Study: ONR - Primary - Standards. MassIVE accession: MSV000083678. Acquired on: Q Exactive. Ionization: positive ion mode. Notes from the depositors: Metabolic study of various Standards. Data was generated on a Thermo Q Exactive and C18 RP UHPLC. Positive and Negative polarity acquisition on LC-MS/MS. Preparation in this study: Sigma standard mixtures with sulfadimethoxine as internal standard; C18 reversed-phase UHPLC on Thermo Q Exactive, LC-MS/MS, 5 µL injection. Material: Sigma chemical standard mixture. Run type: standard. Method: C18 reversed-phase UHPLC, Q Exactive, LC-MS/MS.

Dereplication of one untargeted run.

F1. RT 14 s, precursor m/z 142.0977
peak(60.0449, 3)[C2H6NO+] peak(69.0452, 2)[C3H5N2+] peak(81.0450, 67)[C4H5N2+ from *Cc1cnc[nH]1] peak(82.0483, 2) peak(83.0606, 8)[C4H7N2+ from *Cc1cnc[nH]1] peak(95.0605, 20)[C5H7N2+] peak(107.0605, 5)[C6H7N2+] peak(118.9678, 1) peak(124.0871, 100)[C6H10N3+] peak(125.0711, 15)[C6H9N2O+] peak(125.0906, 4) peak(142.0977, 34)[precursor]
Call: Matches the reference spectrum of Histidinol. Formula C6H11N3O, ion [M+H]+, structure NC(CO)Cc1cnc[nH]1.

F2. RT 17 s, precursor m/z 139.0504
peak(68.0499, 1)[C4H6N+] peak(93.0449, 13)[C5H5N2+] peak(95.0605, 19)[C5H7N2+] peak(97.0398, 2)[C4H5N2O+] peak(121.0398, 89)[C6H5N2O+] peak(122.0433, 3) peak(139.0504, 100)[precursor]
Call: [M+H]+, C6H6N2O2, c1(C=CC(=O)O)c[nH]cn1, Urocanic acid [level 2]

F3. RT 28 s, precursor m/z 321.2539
peak(59.9063, 2) peak(65.0088, 2) peak(84.0808, 5)[C5H10N+] peak(90.9478, 3) peak(117.0697, 6)[C9H9+] peak(129.0867, 4) peak(146.0966, 73)[C10H12N+] peak(158.1540, 30)[C9H20NO+] peak(163.1235, 6)[C10H15N2+] peak(164.1074, 39)[C10H14NO+] peak(181.1341, 7)[C10H17N2O+] peak(184.1700, 47)[C11H22NO+] peak(193.0336, 3) peak(268.2010, 3) peak(321.2541, 100)[precursor]
Call: Likely formula C19H32N2O2 ([M+H]+, ion C19H33N2O2+).

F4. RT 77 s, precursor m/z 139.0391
peak(53.0392, 4)[C4H5+] peak(56.9653, 18) peak(65.0389, 1) peak(72.9374, 1) peak(74.0967, 17) peak(80.9452, 5) peak(84.9598, 1) peak(95.0492, 100)[C6H7O+] peak(96.0525, 4) peak(98.9558, 1) peak(114.0891, 2) peak(115.9701, 3) peak(116.9660, 19) peak(121.0285, 51)[C7H5O2+] peak(122.0318, 2) peak(139.0391, 26)[precursor]
Call: Likely formula C7H6O3 ([M+H]+, ion C7H7O3+). Likely class: Benzene and substituted derivatives.
Chance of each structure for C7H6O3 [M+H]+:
4-Hydroxybenzoic acid, O=C(O)c1ccc(O)cc1 (0.31)
3-oxocyclohexa-1,4-diene-1-carboxylic acid, O=C1C=CCC(C(=O)O)=C1 (0.20)
none of these (0.49)

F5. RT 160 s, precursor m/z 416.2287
peak(58.0650, 6)[C3H8N+] peak(84.0813, 7)[C5H10N+] peak(89.0599, 13)[C4H9O2+] peak(100.1345, 6) peak(104.9971, 6) peak(115.0389, 7)[C5H7O3+] peak(123.1170, 33)[C9H15+] peak(145.0499, 13)[C6H9O4+] peak(159.0656, 7)[C7H11O4+] peak(202.1076, 100)[C9H16NO4+] peak(216.1230, 46)[C10H18NO4+] peak(344.8861, 7) peak(416.2283, 47)[precursor]
Call: Likely formula C20H33NO8 ([M+H]+, ion C20H34NO8+).
Chance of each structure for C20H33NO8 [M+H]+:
COC(=O)CCC(=O)OC1CC(C)(C)N(CCOC(=O)CCC(=O)O)C(C)(C)C1 (in silico) (0.21)
none of these (0.79)

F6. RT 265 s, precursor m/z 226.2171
peak(84.9600, 6) peak(86.0602, 7)[C4H8NO+] peak(100.0759, 28)[C5H10NO+] peak(135.8884, 3) peak(143.9969, 6) peak(162.0076, 13) peak(163.0030, 3) peak(180.1748, 4)[C12H22N+] peak(226.2171, 100)[precursor]
Call: Composition C14H28NO+; not identified further. This ion alone may not settle the call.

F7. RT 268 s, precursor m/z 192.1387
peak(50.0333, 2) peak(59.8907, 2) peak(100.0755, 4)[C5H10NO+] peak(105.0695, 3) peak(119.0493, 100)[C8H7O+] peak(128.0193, 13) peak(133.0645, 4) peak(133.9636, 2) peak(146.9747, 5) peak(169.9907, 5) peak(192.1385, 74)[precursor]
Call: Composition C12H18NO+; not identified further. Likely class: Benzene and substituted derivatives.

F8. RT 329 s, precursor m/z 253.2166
peak(59.0648, 7) peak(69.0703, 6)[C5H9+] peak(113.0595, 18)[C6H9O2+] peak(135.1173, 15)[C10H15+] peak(141.0913, 100)[C8H13O2+] peak(153.1280, 9)[C10H17O+] peak(169.1230, 9)[C10H17O2+] peak(197.1535, 32)[C12H21O2+] peak(253.2172, 45)[precursor]
Call: Composition C16H29O2+; not identified further.

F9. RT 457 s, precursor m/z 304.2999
peak(80.0499, 22)[C5H6N+] peak(90.9769, 8) peak(119.9406, 5) peak(304.2996, 100)[precursor]
Call: Composition C21H38N+; not identified further. Likely class: Pyridines and derivatives.

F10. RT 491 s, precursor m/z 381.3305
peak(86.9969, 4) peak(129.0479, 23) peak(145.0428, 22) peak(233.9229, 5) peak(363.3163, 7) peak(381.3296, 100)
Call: No annotation.

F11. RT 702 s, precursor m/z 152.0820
peak(68.0499, 31)[C4H6N+] peak(70.0292, 11)[C3H4NO+] peak(70.0654, 4)[C4H8N+] peak(82.0653, 2)[C5H8N+] peak(83.0605, 4)[C4H7N2+] peak(84.0444, 3)[C4H6NO+] peak(88.0045, 10) peak(89.0020, 3) peak(89.0597, 4) peak(97.0095, 5) peak(109.0762, 14)[C6H9N2+] peak(110.0604, 5)[C6H8NO+] peak(110.0715, 12)[C5H8N3+] peak(111.0201, 3) peak(111.0554, 14)[C5H7N2O+] peak(111.0665, 3) peak(115.9639, 2) peak(123.0920, 5) peak(124.0868, 4)[C6H10N3+] peak(125.0707, 2)[C6H9N2O+] peak(135.0554, 12)[C7H7N2O+] peak(152.0817, 100)[precursor]
Call: Tentative composition C7H10N3O+.

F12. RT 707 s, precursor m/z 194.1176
peak(58.0657, 23)[C3H8N+] peak(60.0449, 6)[C2H6NO+] peak(93.0700, 9)[C7H9+] peak(109.0760, 6) peak(111.0918, 11) peak(124.0868, 8) peak(125.0824, 5) peak(130.9668, 6) peak(135.0442, 78)[C8H7O2+] peak(135.0916, 25) peak(135.1167, 15)[C10H15+] peak(136.0869, 11) peak(148.9773, 12) peak(152.0819, 9) peak(152.0933, 8) peak(152.1183, 29) peak(152.1433, 8) peak(153.1021, 8) peak(153.1136, 6) peak(176.0822, 7) peak(176.1189, 6) peak(194.1174, 100)[precursor]
Call: Composition C11H16NO2+; not identified further.
Chance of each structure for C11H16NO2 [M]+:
(4-carboxyphenyl)methyl-trimethylazanium, C[N+](C)(C)Cc1ccc(C(=O)O)cc1 (0.38)
none of these (0.62)

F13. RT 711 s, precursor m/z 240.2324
peak(50.9907, 2) peak(55.0548, 12)[C4H7+] peak(57.0704, 9)[C4H9+] peak(60.0449, 23)[C2H6NO+] peak(64.9777, 3) peak(69.0703, 35)[C5H9+] peak(71.0859, 5)[C5H11+] peak(80.9480, 4) peak(83.0858, 18)[C6H11+] peak(85.1012, 4)[C6H13+] peak(97.1014, 23)[C7H13+] peak(111.1169, 17)[C8H15+] peak(125.1324, 5)[C9H17+] peak(158.9637, 4) peak(198.2217, 48)[C13H28N+] peak(199.2246, 3) peak(240.2325, 100)[precursor]
Call: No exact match. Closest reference: N-(10-hydroxy-10-methylundecyl)acetamide, CC(=O)NCCCCCCCCCC(C)(C)O ([M+H-H2O]+ 226.2165), shifted by +14.0157 (+CH2). (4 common, 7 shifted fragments) Ion formula C15H30NO+. Likely change: one more CH2 (methylated form or homolog). The formula is firmer than the structure.
